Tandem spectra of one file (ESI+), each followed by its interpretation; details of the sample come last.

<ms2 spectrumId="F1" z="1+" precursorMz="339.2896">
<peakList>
<Peak mz="55.055" i="19" ann="C4H7+"/>
<Peak mz="57.034" i="16" ann="C3H5O+"/>
<Peak mz="57.070" i="19" ann="C4H9+"/>
<Peak mz="67.055" i="19" ann="C5H7+"/>
<Peak mz="69.070" i="44" ann="C5H9+"/>
<Peak mz="71.086" i="11" ann="C5H11+"/>
<Peak mz="81.070" i="31" ann="C6H9+"/>
<Peak mz="83.086" i="40" ann="C6H11+"/>
<Peak mz="93.070" i="11" ann="C7H9+"/>
<Peak mz="95.086" i="39" ann="C7H11+"/>
<Peak mz="97.101" i="32" ann="C7H13+"/>
<Peak mz="107.086" i="10" ann="C8H11+"/>
<Peak mz="109.101" i="22" ann="C8H13+"/>
<Peak mz="121.101" i="21" ann="C9H13+"/>
<Peak mz="135.117" i="19" ann="C10H15+"/>
<Peak mz="149.133" i="10" ann="C11H17+"/>
<Peak mz="265.253" i="15" ann="C18H33O+ loss of C3H6O2"/>
<Peak mz="339.290" i="100" ann="C21H39O3+ precursor"/>
</peakList>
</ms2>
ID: Composition C21H39O3+; not identified further. Class: Glycerolipids. Estimated probability 1.00. RT = 8.5 min

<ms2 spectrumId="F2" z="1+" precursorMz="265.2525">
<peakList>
<Peak mz="55.055" i="18" ann="C4H7+"/>
<Peak mz="57.070" i="17" ann="C4H9+"/>
<Peak mz="67.055" i="29" ann="C5H7+"/>
<Peak mz="69.070" i="53" ann="C5H9+"/>
<Peak mz="81.070" i="47" ann="C6H9+"/>
<Peak mz="83.086" i="50" ann="C6H11+"/>
<Peak mz="93.070" i="20" ann="C7H9+"/>
<Peak mz="95.086" i="59" ann="C7H11+"/>
<Peak mz="97.101" i="41" ann="C7H13+"/>
<Peak mz="107.086" i="21" ann="C8H11+"/>
<Peak mz="109.101" i="34" ann="C8H13+"/>
<Peak mz="111.117" i="19" ann="C8H15+"/>
<Peak mz="121.101" i="60" ann="C9H13+"/>
<Peak mz="123.117" i="13" ann="C9H15+"/>
<Peak mz="135.117" i="52" ann="C10H15+"/>
<Peak mz="149.133" i="23" ann="C11H17+"/>
<Peak mz="247.242" i="43" ann="C18H31+ loss of H2O"/>
<Peak mz="265.253" i="100" ann="C18H33O+ precursor"/>
</peakList>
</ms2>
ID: Composition C18H33O+; not identified further. Class: Fatty Acyls. Estimated probability 1.00. RT = 8.5 min

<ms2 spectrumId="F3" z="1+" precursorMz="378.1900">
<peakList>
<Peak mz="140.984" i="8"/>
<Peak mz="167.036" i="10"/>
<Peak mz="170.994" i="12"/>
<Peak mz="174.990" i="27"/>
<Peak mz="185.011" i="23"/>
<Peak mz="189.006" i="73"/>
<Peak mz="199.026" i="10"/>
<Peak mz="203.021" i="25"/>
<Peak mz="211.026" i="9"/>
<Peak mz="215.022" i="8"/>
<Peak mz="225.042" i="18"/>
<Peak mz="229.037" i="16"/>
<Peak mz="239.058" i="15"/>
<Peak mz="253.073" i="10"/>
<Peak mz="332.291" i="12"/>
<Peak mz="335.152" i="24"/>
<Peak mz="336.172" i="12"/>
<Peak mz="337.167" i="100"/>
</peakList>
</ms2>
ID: Not annotated. RT = 8.5 min

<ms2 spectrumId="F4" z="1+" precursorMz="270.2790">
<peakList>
<Peak mz="57.070" i="22" ann="C4H9+"/>
<Peak mz="67.055" i="2" ann="C5H7+"/>
<Peak mz="69.070" i="3" ann="C5H9+"/>
<Peak mz="71.086" i="22" ann="C5H11+"/>
<Peak mz="81.070" i="7" ann="C6H9+"/>
<Peak mz="83.086" i="3" ann="C6H11+"/>
<Peak mz="85.101" i="3" ann="C6H13+"/>
<Peak mz="90.974" i="1"/>
<Peak mz="95.086" i="6" ann="C7H11+"/>
<Peak mz="97.101" i="2" ann="C7H13+"/>
<Peak mz="102.092" i="2" ann="C5H12NO+"/>
<Peak mz="109.101" i="3" ann="C8H13+"/>
<Peak mz="121.984" i="2"/>
<Peak mz="123.117" i="2" ann="C9H15+"/>
<Peak mz="135.116" i="1" ann="C10H15+"/>
<Peak mz="158.154" i="20" ann="C9H20NO+"/>
<Peak mz="178.950" i="2"/>
<Peak mz="270.279" i="100" ann="C17H36NO+ precursor"/>
</peakList>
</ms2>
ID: Ion C17H36NO+, likely [M+H]+ of C17H35NO; structure open. Estimated probability 0.92. RT = 8.5 min.
Possible structures for C17H35NO [M+H]+ (probability): N,N-bis(2-ethylhexyl)formamide, CCCCC(CC)CN(C=O)CC(CC)CCCC, p=0.28; N,N-dioctylformamide, CCCCCCCCN(C=O)CCCCCCCC, p=0.06; N-octylnonanamide, CCCCCCCCNC(=O)CCCCCCCC, p=0.04; other, p=0.62

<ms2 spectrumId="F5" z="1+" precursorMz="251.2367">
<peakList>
<Peak mz="55.055" i="10" ann="C4H7+"/>
<Peak mz="57.070" i="19" ann="C4H9+"/>
<Peak mz="67.055" i="22" ann="C5H7+"/>
<Peak mz="69.070" i="52" ann="C5H9+"/>
<Peak mz="71.086" i="18" ann="C5H11+"/>
<Peak mz="81.070" i="36" ann="C6H9+"/>
<Peak mz="83.086" i="49" ann="C6H11+"/>
<Peak mz="95.086" i="46" ann="C7H11+"/>
<Peak mz="97.101" i="33" ann="C7H13+"/>
<Peak mz="107.085" i="20" ann="C8H11+"/>
<Peak mz="109.101" i="26" ann="C8H13+"/>
<Peak mz="121.101" i="33" ann="C9H13+"/>
<Peak mz="135.117" i="42" ann="C10H15+"/>
<Peak mz="149.132" i="28" ann="C11H17+"/>
<Peak mz="163.148" i="9" ann="C12H19+ loss of C5H12O"/>
<Peak mz="177.164" i="9" ann="C13H21+ loss of C4H10O"/>
<Peak mz="233.226" i="41" ann="C17H29+ loss of H2O"/>
<Peak mz="251.237" i="100" ann="C17H31O+ precursor"/>
</peakList>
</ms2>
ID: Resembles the [M+H-H2O]+ spectrum of FA 18:1 (m/z 265.2526); the precursor differs by -CH2. (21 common, 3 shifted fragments) That gives C17H31O+. RT = 8.6 min

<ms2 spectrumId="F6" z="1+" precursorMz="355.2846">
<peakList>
<Peak mz="55.055" i="6" ann="C4H7+"/>
<Peak mz="57.070" i="57" ann="C4H9+"/>
<Peak mz="67.055" i="13" ann="C5H7+"/>
<Peak mz="69.070" i="11" ann="C5H9+"/>
<Peak mz="71.049" i="46" ann="C4H7O+"/>
<Peak mz="71.086" i="100" ann="C5H11+"/>
<Peak mz="81.070" i="26" ann="C6H9+"/>
<Peak mz="83.086" i="15" ann="C6H11+"/>
<Peak mz="85.101" i="25" ann="C6H13+"/>
<Peak mz="95.086" i="47" ann="C7H11+"/>
<Peak mz="97.101" i="12" ann="C7H13+"/>
<Peak mz="99.080" i="52" ann="C6H11O+"/>
<Peak mz="109.101" i="28" ann="C8H13+"/>
<Peak mz="111.117" i="6" ann="C8H15+"/>
<Peak mz="123.117" i="10" ann="C9H15+"/>
<Peak mz="183.174" i="14" ann="C12H23O+"/>
<Peak mz="211.205" i="4" ann="C14H27O+"/>
<Peak mz="355.284" i="65" ann="C21H39O4+ precursor"/>
</peakList>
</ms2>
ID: Composition C21H39O4+; not identified further. Estimated probability 1.00. RT = 8.7 min

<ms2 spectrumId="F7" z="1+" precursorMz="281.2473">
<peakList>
<Peak mz="55.055" i="24" ann="C4H7+"/>
<Peak mz="57.070" i="61" ann="C4H9+"/>
<Peak mz="67.055" i="42" ann="C5H7+"/>
<Peak mz="69.070" i="67" ann="C5H9+"/>
<Peak mz="71.086" i="67" ann="C5H11+"/>
<Peak mz="81.070" i="93" ann="C6H9+"/>
<Peak mz="83.086" i="59" ann="C6H11+"/>
<Peak mz="85.101" i="25" ann="C6H13+"/>
<Peak mz="93.070" i="19" ann="C7H9+"/>
<Peak mz="95.086" i="100" ann="C7H11+"/>
<Peak mz="97.101" i="48" ann="C7H13+"/>
<Peak mz="99.080" i="19" ann="C6H11O+"/>
<Peak mz="109.101" i="58" ann="C8H13+"/>
<Peak mz="111.117" i="18" ann="C8H15+"/>
<Peak mz="121.101" i="20" ann="C9H13+"/>
<Peak mz="123.117" i="27" ann="C9H15+"/>
<Peak mz="133.101" i="16" ann="C10H13+"/>
<Peak mz="281.248" i="15" ann="C18H33O2+ precursor"/>
</peakList>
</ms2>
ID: Composition C18H33O2+; not identified further. Class: Fatty Acyls. Estimated probability 1.00. RT = 8.7 min.
Possible structures for C18H34O3 [M+H-H2O]+ (probability): 10-Oxooctadecanoic acid, CCCCCCCCC(=O)CCCCCCCCC(=O)O, p=0.30; FA 18:1+1O, CCCCCCCCC1OC1CCCCCCCC(=O)O, p=0.03; other, p=0.67

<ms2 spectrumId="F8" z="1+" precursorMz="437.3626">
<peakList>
<Peak mz="55.055" i="19" ann="C4H7+"/>
<Peak mz="57.070" i="31" ann="C4H9+"/>
<Peak mz="67.055" i="24" ann="C5H7+"/>
<Peak mz="69.070" i="38" ann="C5H9+"/>
<Peak mz="71.086" i="100" ann="C5H11+"/>
<Peak mz="81.070" i="39" ann="C6H9+"/>
<Peak mz="83.086" i="38" ann="C6H11+"/>
<Peak mz="93.070" i="11" ann="C7H9+"/>
<Peak mz="95.086" i="48" ann="C7H11+"/>
<Peak mz="97.101" i="27" ann="C7H13+"/>
<Peak mz="99.080" i="83" ann="C6H11O+"/>
<Peak mz="109.101" i="27" ann="C8H13+"/>
<Peak mz="121.101" i="24" ann="C9H13+"/>
<Peak mz="127.112" i="11" ann="C8H15O+"/>
<Peak mz="135.117" i="18" ann="C10H15+"/>
<Peak mz="332.181" i="13"/>
<Peak mz="333.173" i="18"/>
<Peak mz="437.363" i="77" ann="C27H49O4+ precursor"/>
</peakList>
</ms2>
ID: Ion C27H49O4+, likely [M+H-H2O]+ of C27H50O5; structure open. Class: Glycerolipids. Estimated probability 0.93. RT = 8.7 min

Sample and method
Species: Escherichia coli
Instrument: Q Exactive
Preparation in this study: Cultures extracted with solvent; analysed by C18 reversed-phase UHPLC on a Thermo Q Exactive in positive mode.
Method: C18 RP-UHPLC positive, Q Exactive
Project: cheese cultures - Jan 2018
Repository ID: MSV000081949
